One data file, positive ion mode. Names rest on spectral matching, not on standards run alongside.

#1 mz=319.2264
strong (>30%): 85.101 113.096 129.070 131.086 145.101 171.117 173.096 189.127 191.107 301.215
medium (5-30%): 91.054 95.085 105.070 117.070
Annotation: Composition C20H31O3+; not identified further. RT = 237 s.
Annotated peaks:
m/z 85.101 C6H13+
m/z 91.054 C7H7+
m/z 95.085 C7H11+
m/z 105.070 C8H9+
m/z 113.096 C7H13O+
m/z 117.070 C9H9+
m/z 129.070 C10H9+
m/z 131.086 C10H11+
m/z 145.101 C11H13+
m/z 171.117 C13H15+
m/z 173.096 C12H13O+
m/z 189.127 C13H17O+
m/z 191.107 C12H15O2+
m/z 301.215 C20H29O2+

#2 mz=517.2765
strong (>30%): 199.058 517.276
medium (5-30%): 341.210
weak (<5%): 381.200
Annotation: Composition C27H42NaO8+; not identified further. Likely class: Prenol lipids. RT = 249 s.
Annotated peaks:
m/z 199.058 C7H12NaO5+
m/z 517.276 C27H42NaO8+ (precursor)
Possible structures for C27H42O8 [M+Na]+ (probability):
COC1C(C)OC(OCC23CC4C(C)CCC4C4(C=O)CC2CC(C(C)C)C43C(=O)O)C(O)C1O (7%)
C=C1CCC2C(C(C)(C)O)C=CC2(C)C(O)C=C(COC(=O)CCC(C)(O)CC(=O)O)CCC1O (in silico) (3%)
something else (90%)

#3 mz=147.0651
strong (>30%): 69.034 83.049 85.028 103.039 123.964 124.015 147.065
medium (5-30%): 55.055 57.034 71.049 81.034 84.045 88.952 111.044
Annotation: Composition C6H11O4+; not identified further. RT = 152 s.
Annotated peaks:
m/z 55.055 C4H7+
m/z 57.034 C3H5O+
m/z 69.034 C4H5O+
m/z 71.049 C4H7O+
m/z 81.034 C5H5O+
m/z 83.049 C5H7O+
m/z 85.028 C4H5O2+
m/z 103.039 C4H7O3+
m/z 111.044 C6H7O2+
m/z 147.065 C6H11O4+ (precursor)
Possible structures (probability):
Isosorbide, OC1COC2C(O)COC12 as [M+H]+ (21%)
1,5-anhydro-glucitol, OCC1OCC(O)C(O)C1O as [M+H-H2O]+ (8%)
Arabino-2-deoxyhexose, OCC1OC(O)CC(O)C1O as [M+H-H2O]+ (7%)
2-[(1R)-1,2-dihydroxyethyl]oxolane-3,4-diol, OCC(O)C1OCC(O)C1O as [M+H-H2O]+ (5%)
5-[(1R)-1,2-dihydroxyethyl]oxolane-2,4-diol, OCC(O)C1OC(O)CC1O as [M+H-H2O]+ (3%)
something else (56%)

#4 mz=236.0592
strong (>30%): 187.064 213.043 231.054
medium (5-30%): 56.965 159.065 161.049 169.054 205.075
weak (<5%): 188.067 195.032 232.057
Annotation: Unknown. RT = 134 s

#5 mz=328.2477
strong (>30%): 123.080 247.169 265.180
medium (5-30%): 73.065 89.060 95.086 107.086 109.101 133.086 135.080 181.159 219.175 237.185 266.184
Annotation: C18H34NO4+; most likely C18H30O4 as [M+NH4]+. No structure assigned. RT = 210 s.
Annotated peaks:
m/z 73.065 C4H9O+
m/z 95.086 C7H11+
m/z 107.086 C8H11+
m/z 109.101 C8H13+
m/z 123.080 C8H11O+
m/z 135.080 C9H11O+
m/z 181.159 C12H21O+
m/z 219.175 C15H23O+
m/z 237.185 C15H25O2+
m/z 247.169 C16H23O2+
m/z 265.180 C16H25O3+

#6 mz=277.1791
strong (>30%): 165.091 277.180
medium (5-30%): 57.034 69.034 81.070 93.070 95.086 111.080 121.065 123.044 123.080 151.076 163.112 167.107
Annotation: Composition C17H25O3+; not identified further. RT = 203 s.
Annotated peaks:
m/z 57.034 C3H5O+
m/z 69.034 C4H5O+
m/z 81.070 C6H9+
m/z 93.070 C7H9+
m/z 95.086 C7H11+
m/z 111.080 C7H11O+
m/z 121.065 C8H9O+
m/z 123.044 C7H7O2+
m/z 123.080 C8H11O+
m/z 151.076 C9H11O2+
m/z 163.112 C11H15O+
m/z 165.091 C10H13O2+
m/z 167.107 C10H15O2+
m/z 277.180 C17H25O3+ (precursor)

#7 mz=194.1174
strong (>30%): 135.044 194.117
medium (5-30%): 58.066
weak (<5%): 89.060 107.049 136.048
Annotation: C11H16NO2+; most likely C11H16NO2 as [M]+. No structure assigned. RT = 218 s.
Annotated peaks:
m/z 58.066 C3H8N+
m/z 107.049 C7H7O+
m/z 135.044 C8H7O2+
m/z 194.117 C11H16NO2+ (precursor)
Possible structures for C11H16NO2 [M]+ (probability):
(4-carboxyphenyl)methyl-trimethylazanium, C[N+](C)(C)Cc1ccc(C(=O)O)cc1 (57%)
(3-carboxyphenyl)methyl-trimethylazanium, C[N+](C)(C)Cc1cccc(C(=O)O)c1 (6%)
something else (37%)

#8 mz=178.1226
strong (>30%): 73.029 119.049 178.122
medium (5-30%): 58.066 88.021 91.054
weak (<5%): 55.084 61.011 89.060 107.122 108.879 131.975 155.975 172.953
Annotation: Composition C11H16NO+; not identified further. RT = 121 s.
Annotated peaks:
m/z 58.066 C3H8N+
m/z 91.054 C7H7+
m/z 119.049 C8H7O+
m/z 178.122 C11H16NO+ (precursor)
Possible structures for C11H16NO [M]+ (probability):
trimethyl(phenacyl)azanium, C[N+](C)(C)CC(=O)c1ccccc1 (40%)
(2-formylphenyl)methyl-trimethylazanium, C[N+](C)(C)Cc1ccccc1C=O (14%)
(3-formylphenyl)methyl-trimethylazanium, C[N+](C)(C)Cc1cccc(C=O)c1 (10%)
(4-formylphenyl)methyl-trimethylazanium, C[N+](C)(C)Cc1ccc(C=O)cc1 (3%)
something else (33%)

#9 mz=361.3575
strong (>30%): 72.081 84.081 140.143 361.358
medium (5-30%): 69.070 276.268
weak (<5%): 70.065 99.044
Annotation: Composition C24H45N2+; not identified further. RT = 219 s.
Annotated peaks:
m/z 69.070 C5H9+
m/z 70.065 C4H8N+
m/z 72.081 C4H10N+
m/z 84.081 C5H10N+
m/z 140.143 C9H18N+
m/z 276.268 C19H34N+
m/z 361.358 C24H45N2+ (precursor)

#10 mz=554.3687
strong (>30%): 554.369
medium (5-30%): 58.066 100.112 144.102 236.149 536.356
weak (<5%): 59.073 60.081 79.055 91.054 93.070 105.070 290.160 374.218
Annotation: C30H52NO8+; most likely C30H51NO8 as [M+H]+. No structure assigned. RT = 208 s.
Annotated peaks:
m/z 58.066 C3H8N+
m/z 60.081 C3H10N+
m/z 79.055 C6H7+
m/z 91.054 C7H7+
m/z 93.070 C7H9+
m/z 100.112 C6H14N+
m/z 105.070 C8H9+
m/z 144.102 C7H14NO2+
m/z 236.149 C10H22NO5+
m/z 290.160 C13H24NO6+
m/z 374.218 C18H32NO7+
m/z 536.356 C30H50NO7+
m/z 554.369 C30H52NO8+ (precursor)

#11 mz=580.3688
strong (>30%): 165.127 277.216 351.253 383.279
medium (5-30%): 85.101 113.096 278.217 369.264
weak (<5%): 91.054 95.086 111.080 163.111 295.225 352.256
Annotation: Unassigned. RT = 220 s

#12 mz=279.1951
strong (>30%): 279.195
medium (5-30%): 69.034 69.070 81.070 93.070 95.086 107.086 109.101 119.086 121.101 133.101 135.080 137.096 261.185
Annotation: Composition C17H27O3+; not identified further. RT = 194 s.
Annotated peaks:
m/z 69.034 C4H5O+
m/z 69.070 C5H9+
m/z 81.070 C6H9+
m/z 93.070 C7H9+
m/z 95.086 C7H11+
m/z 107.086 C8H11+
m/z 109.101 C8H13+
m/z 119.086 C9H11+
m/z 121.101 C9H13+
m/z 133.101 C10H13+
m/z 135.080 C9H11O+
m/z 137.096 C9H13O+
m/z 261.185 C17H25O2+
m/z 279.195 C17H27O3+ (precursor)

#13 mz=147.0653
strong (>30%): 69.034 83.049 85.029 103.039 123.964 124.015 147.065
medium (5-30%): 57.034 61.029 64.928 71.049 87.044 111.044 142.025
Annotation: Composition C6H11O4+; not identified further. RT = 175 s.
Annotated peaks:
m/z 57.034 C3H5O+
m/z 61.029 C2H5O2+
m/z 69.034 C4H5O+
m/z 71.049 C4H7O+
m/z 83.049 C5H7O+
m/z 85.029 C4H5O2+
m/z 87.044 C4H7O2+
m/z 103.039 C4H7O3+
m/z 111.044 C6H7O2+
m/z 147.065 C6H11O4+ (precursor)
Possible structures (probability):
Isosorbide, OC1COC2C(O)COC12 as [M+H]+ (21%)
1,5-anhydro-glucitol, OCC1OCC(O)C(O)C1O as [M+H-H2O]+ (8%)
Arabino-2-deoxyhexose, OCC1OC(O)CC(O)C1O as [M+H-H2O]+ (7%)
2-[(1R)-1,2-dihydroxyethyl]oxolane-3,4-diol, OCC(O)C1OCC(O)C1O as [M+H-H2O]+ (5%)
5-[(1R)-1,2-dihydroxyethyl]oxolane-2,4-diol, OCC(O)C1OC(O)CC1O as [M+H-H2O]+ (3%)
something else (56%)

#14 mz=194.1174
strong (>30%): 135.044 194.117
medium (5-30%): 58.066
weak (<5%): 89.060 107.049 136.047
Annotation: C11H16NO2+; most likely C11H16NO2 as [M]+. No structure assigned. RT = 152 s.
Annotated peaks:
m/z 58.066 C3H8N+
m/z 107.049 C7H7O+
m/z 135.044 C8H7O2+
m/z 194.117 C11H16NO2+ (precursor)
Possible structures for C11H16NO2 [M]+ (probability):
(4-carboxyphenyl)methyl-trimethylazanium, C[N+](C)(C)Cc1ccc(C(=O)O)cc1 (57%)
(3-carboxyphenyl)methyl-trimethylazanium, C[N+](C)(C)Cc1cccc(C(=O)O)c1 (6%)
something else (37%)

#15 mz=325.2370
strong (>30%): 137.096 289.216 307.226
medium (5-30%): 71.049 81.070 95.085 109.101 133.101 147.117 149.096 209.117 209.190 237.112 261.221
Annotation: C19H33O4+; most likely C19H32O4 as [M+H]+. No structure assigned. RT = 252 s.
Annotated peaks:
m/z 71.049 C4H7O+
m/z 81.070 C6H9+
m/z 95.085 C7H11+
m/z 109.101 C8H13+
m/z 133.101 C10H13+
m/z 137.096 C9H13O+
m/z 147.117 C11H15+
m/z 149.096 C10H13O+
m/z 209.117 C12H17O3+
m/z 209.190 C14H25O+
m/z 261.221 C18H29O+
m/z 289.216 C19H29O2+
m/z 307.226 C19H31O3+

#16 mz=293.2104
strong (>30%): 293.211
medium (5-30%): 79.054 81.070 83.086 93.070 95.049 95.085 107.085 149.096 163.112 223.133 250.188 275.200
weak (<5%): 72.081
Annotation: Composition C18H29O3+; not identified further. RT = 253 s.
Annotated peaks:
m/z 79.054 C6H7+
m/z 81.070 C6H9+
m/z 83.086 C6H11+
m/z 93.070 C7H9+
m/z 95.049 C6H7O+
m/z 95.085 C7H11+
m/z 107.085 C8H11+
m/z 149.096 C10H13O+
m/z 163.112 C11H15O+
m/z 223.133 C13H19O3+
m/z 275.200 C18H27O2+
m/z 293.211 C18H29O3+ (precursor)

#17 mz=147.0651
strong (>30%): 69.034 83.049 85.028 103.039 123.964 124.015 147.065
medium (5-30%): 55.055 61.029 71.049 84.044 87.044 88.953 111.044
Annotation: Composition C6H11O4+; not identified further. May be an in-source fragment. RT = 120 s.
Annotated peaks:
m/z 55.055 C4H7+
m/z 61.029 C2H5O2+
m/z 69.034 C4H5O+
m/z 71.049 C4H7O+
m/z 83.049 C5H7O+
m/z 85.028 C4H5O2+
m/z 87.044 C4H7O2+
m/z 103.039 C4H7O3+
m/z 111.044 C6H7O2+
m/z 147.065 C6H11O4+ (precursor)

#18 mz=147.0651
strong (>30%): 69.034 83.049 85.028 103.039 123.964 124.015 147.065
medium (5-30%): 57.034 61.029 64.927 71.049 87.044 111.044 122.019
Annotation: Composition C6H11O4+; not identified further. RT = 163 s.
Annotated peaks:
m/z 57.034 C3H5O+
m/z 61.029 C2H5O2+
m/z 69.034 C4H5O+
m/z 71.049 C4H7O+
m/z 83.049 C5H7O+
m/z 85.028 C4H5O2+
m/z 87.044 C4H7O2+
m/z 103.039 C4H7O3+
m/z 111.044 C6H7O2+
m/z 147.065 C6H11O4+ (precursor)
Possible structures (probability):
Isosorbide, OC1COC2C(O)COC12 as [M+H]+ (21%)
1,5-anhydro-glucitol, OCC1OCC(O)C(O)C1O as [M+H-H2O]+ (8%)
Arabino-2-deoxyhexose, OCC1OC(O)CC(O)C1O as [M+H-H2O]+ (7%)
2-[(1R)-1,2-dihydroxyethyl]oxolane-3,4-diol, OCC(O)C1OCC(O)C1O as [M+H-H2O]+ (5%)
5-[(1R)-1,2-dihydroxyethyl]oxolane-2,4-diol, OCC(O)C1OC(O)CC1O as [M+H-H2O]+ (3%)
something else (56%)

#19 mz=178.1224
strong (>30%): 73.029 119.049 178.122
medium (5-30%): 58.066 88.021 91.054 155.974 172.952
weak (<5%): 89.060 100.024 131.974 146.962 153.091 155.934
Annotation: Composition C11H16NO+; not identified further. RT = 147 s.
Annotated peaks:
m/z 58.066 C3H8N+
m/z 91.054 C7H7+
m/z 119.049 C8H7O+
m/z 178.122 C11H16NO+ (precursor)
Possible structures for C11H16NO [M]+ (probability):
trimethyl(phenacyl)azanium, C[N+](C)(C)CC(=O)c1ccccc1 (40%)
(2-formylphenyl)methyl-trimethylazanium, C[N+](C)(C)Cc1ccccc1C=O (14%)
(3-formylphenyl)methyl-trimethylazanium, C[N+](C)(C)Cc1cccc(C=O)c1 (10%)
(4-formylphenyl)methyl-trimethylazanium, C[N+](C)(C)Cc1ccc(C=O)cc1 (3%)
something else (33%)

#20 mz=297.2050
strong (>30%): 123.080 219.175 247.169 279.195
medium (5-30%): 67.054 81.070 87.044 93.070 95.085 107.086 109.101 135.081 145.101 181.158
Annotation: Composition C17H29O4+; not identified further. RT = 252 s.
Annotated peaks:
m/z 67.054 C5H7+
m/z 81.070 C6H9+
m/z 87.044 C4H7O2+
m/z 93.070 C7H9+
m/z 95.085 C7H11+
m/z 107.086 C8H11+
m/z 109.101 C8H13+
m/z 123.080 C8H11O+
m/z 135.081 C9H11O+
m/z 145.101 C11H13+
m/z 181.158 C12H21O+
m/z 219.175 C15H23O+
m/z 247.169 C16H23O2+
m/z 279.195 C17H27O3+

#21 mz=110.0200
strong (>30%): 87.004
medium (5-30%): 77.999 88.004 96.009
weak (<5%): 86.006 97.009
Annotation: Unknown. RT = 250 s

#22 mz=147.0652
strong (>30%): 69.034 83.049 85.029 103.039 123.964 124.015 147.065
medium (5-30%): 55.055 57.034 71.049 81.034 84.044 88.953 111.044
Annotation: Composition C6H11O4+; not identified further. RT = 131 s.
Annotated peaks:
m/z 55.055 C4H7+
m/z 57.034 C3H5O+
m/z 69.034 C4H5O+
m/z 71.049 C4H7O+
m/z 81.034 C5H5O+
m/z 83.049 C5H7O+
m/z 85.029 C4H5O2+
m/z 103.039 C4H7O3+
m/z 111.044 C6H7O2+
m/z 147.065 C6H11O4+ (precursor)
Possible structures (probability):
Isosorbide, OC1COC2C(O)COC12 as [M+H]+ (21%)
1,5-anhydro-glucitol, OCC1OCC(O)C(O)C1O as [M+H-H2O]+ (8%)
Arabino-2-deoxyhexose, OCC1OC(O)CC(O)C1O as [M+H-H2O]+ (7%)
2-[(1R)-1,2-dihydroxyethyl]oxolane-3,4-diol, OCC(O)C1OCC(O)C1O as [M+H-H2O]+ (5%)
5-[(1R)-1,2-dihydroxyethyl]oxolane-2,4-diol, OCC(O)C1OC(O)CC1O as [M+H-H2O]+ (3%)
something else (56%)

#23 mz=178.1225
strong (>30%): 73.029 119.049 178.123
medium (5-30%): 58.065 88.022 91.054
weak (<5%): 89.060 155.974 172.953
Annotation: Composition C11H16NO+; not identified further. RT = 137 s.
Annotated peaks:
m/z 58.065 C3H8N+
m/z 91.054 C7H7+
m/z 119.049 C8H7O+
m/z 178.123 C11H16NO+ (precursor)
Possible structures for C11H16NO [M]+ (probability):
trimethyl(phenacyl)azanium, C[N+](C)(C)CC(=O)c1ccccc1 (40%)
(2-formylphenyl)methyl-trimethylazanium, C[N+](C)(C)Cc1ccccc1C=O (14%)
(3-formylphenyl)methyl-trimethylazanium, C[N+](C)(C)Cc1cccc(C=O)c1 (10%)
(4-formylphenyl)methyl-trimethylazanium, C[N+](C)(C)Cc1ccc(C=O)cc1 (3%)
something else (33%)

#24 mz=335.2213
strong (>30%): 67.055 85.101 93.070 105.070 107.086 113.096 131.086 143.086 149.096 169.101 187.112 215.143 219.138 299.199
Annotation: Composition C20H31O4+; not identified further. RT = 201 s.
Annotated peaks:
m/z 67.055 C5H7+
m/z 85.101 C6H13+
m/z 93.070 C7H9+
m/z 105.070 C8H9+
m/z 107.086 C8H11+
m/z 113.096 C7H13O+
m/z 131.086 C10H11+
m/z 143.086 C11H11+
m/z 149.096 C10H13O+
m/z 169.101 C13H13+
m/z 187.112 C13H15O+
m/z 215.143 C15H19O+
m/z 219.138 C14H19O2+
m/z 299.199 C20H27O2+

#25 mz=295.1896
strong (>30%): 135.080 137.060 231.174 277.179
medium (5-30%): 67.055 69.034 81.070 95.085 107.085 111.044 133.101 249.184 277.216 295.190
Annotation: Composition C17H27O4+; not identified further. RT = 208 s.
Annotated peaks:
m/z 67.055 C5H7+
m/z 69.034 C4H5O+
m/z 81.070 C6H9+
m/z 95.085 C7H11+
m/z 107.085 C8H11+
m/z 111.044 C6H7O2+
m/z 133.101 C10H13+
m/z 135.080 C9H11O+
m/z 137.060 C8H9O2+
m/z 231.174 C16H23O+
m/z 249.184 C16H25O2+
m/z 277.179 C17H25O3+
m/z 295.190 C17H27O4+ (precursor)

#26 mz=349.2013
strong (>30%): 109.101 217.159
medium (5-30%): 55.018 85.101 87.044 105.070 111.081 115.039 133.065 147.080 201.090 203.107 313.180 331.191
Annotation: Composition C20H29O5+; not identified further. RT = 180 s.
Annotated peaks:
m/z 55.018 C3H3O+
m/z 85.101 C6H13+
m/z 87.044 C4H7O2+
m/z 105.070 C8H9+
m/z 109.101 C8H13+
m/z 111.081 C7H11O+
m/z 115.039 C5H7O3+
m/z 133.065 C9H9O+
m/z 147.080 C10H11O+
m/z 201.090 C13H13O2+
m/z 203.107 C13H15O2+
m/z 217.159 C15H21O+
m/z 313.180 C20H25O3+
m/z 331.191 C20H27O4+

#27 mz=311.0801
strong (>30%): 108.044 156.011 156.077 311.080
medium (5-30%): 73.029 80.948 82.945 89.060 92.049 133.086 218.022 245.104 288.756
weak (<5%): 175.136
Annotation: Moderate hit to Sulfadimethoxine, COc1cc(NS(=O)(=O)c2ccc(N)cc2)nc(OC)n1; C12H14N4O4S as [M+H]+. The formula is firmer than the structure. Could also be Sulfadoxine (COc1ncnc(NS(=O)(=O)c2ccc(N)cc2)c1OC). Belongs to Benzenoids / Benzene and substituted derivatives. RT = 166 s.
Annotated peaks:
m/z 108.044 C6H6NO+
m/z 156.011 C6H6NO2S+
m/z 156.077 C6H10N3O2+
m/z 218.022 C6H8N3O4S+
m/z 245.104 C12H13N4O2+
m/z 311.080 C12H15N4O4S+ (precursor)

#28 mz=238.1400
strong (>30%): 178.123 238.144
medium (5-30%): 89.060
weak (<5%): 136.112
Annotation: No annotation. RT = 199 s

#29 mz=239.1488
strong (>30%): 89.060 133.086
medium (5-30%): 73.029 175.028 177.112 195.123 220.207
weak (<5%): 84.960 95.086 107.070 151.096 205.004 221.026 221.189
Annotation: Composition C10H23O6+; not identified further. Likely class: Organooxygen compounds. May be an in-source fragment. RT = 143 s.
Annotated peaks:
m/z 73.029 C3H5O2+
m/z 89.060 C4H9O2+
m/z 133.086 C6H13O3+
m/z 177.112 C8H17O4+
m/z 195.123 C8H19O5+

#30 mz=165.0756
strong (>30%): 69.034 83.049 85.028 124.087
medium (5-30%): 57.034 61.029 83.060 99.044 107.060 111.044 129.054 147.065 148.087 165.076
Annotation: C6H13O5+; most likely C6H12O5 as [M+H]+. No structure assigned. Likely class: Organooxygen compounds. RT = 245 s.
Annotated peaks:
m/z 57.034 C3H5O+
m/z 61.029 C2H5O2+
m/z 69.034 C4H5O+
m/z 83.049 C5H7O+
m/z 85.028 C4H5O2+
m/z 99.044 C5H7O2+
m/z 111.044 C6H7O2+
m/z 129.054 C6H9O3+
m/z 147.065 C6H11O4+
m/z 165.076 C6H13O5+ (precursor)
Possible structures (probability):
1,5-anhydro-glucitol, OCC1OCC(O)C(O)C1O as [M+H]+ (6%)
2-[(1R)-1,2-dihydroxyethyl]oxolane-3,4-diol, OCC(O)C1OCC(O)C1O as [M+H]+ (5%)
Mannitol, OCC(O)C(O)C(O)C(O)CO as [M+H-H2O]+ (4%)
Arabino-2-deoxyhexose, OCC1OC(O)CC(O)C1O as [M+H]+ (4%)
something else (81%)

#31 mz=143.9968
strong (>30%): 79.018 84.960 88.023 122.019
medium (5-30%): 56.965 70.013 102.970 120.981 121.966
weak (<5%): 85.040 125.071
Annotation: Unknown. RT = 127 s

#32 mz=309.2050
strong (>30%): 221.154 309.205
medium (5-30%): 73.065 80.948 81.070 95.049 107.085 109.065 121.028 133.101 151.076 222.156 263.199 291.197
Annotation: Composition C18H29O4+; not identified further. RT = 205 s.
Annotated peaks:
m/z 73.065 C4H9O+
m/z 81.070 C6H9+
m/z 95.049 C6H7O+
m/z 107.085 C8H11+
m/z 109.065 C7H9O+
m/z 121.028 C7H5O2+
m/z 133.101 C10H13+
m/z 151.076 C9H11O2+
m/z 221.154 C14H21O2+
m/z 309.205 C18H29O4+ (precursor)

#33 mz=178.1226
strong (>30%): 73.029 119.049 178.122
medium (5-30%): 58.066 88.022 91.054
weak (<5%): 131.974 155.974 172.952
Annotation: Composition C11H16NO+; not identified further. RT = 159 s.
Annotated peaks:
m/z 58.066 C3H8N+
m/z 91.054 C7H7+
m/z 119.049 C8H7O+
m/z 178.122 C11H16NO+ (precursor)
Possible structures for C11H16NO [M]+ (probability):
trimethyl(phenacyl)azanium, C[N+](C)(C)CC(=O)c1ccccc1 (40%)
(2-formylphenyl)methyl-trimethylazanium, C[N+](C)(C)Cc1ccccc1C=O (14%)
(3-formylphenyl)methyl-trimethylazanium, C[N+](C)(C)Cc1cccc(C=O)c1 (10%)
(4-formylphenyl)methyl-trimethylazanium, C[N+](C)(C)Cc1ccc(C=O)cc1 (3%)
something else (33%)

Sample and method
Source given for the study: environmental samples
Instrument: Q Exactive
Preparation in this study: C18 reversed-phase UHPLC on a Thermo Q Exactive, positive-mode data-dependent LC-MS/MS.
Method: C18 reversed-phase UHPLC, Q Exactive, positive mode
Data set: EMP 500 Metabolomics
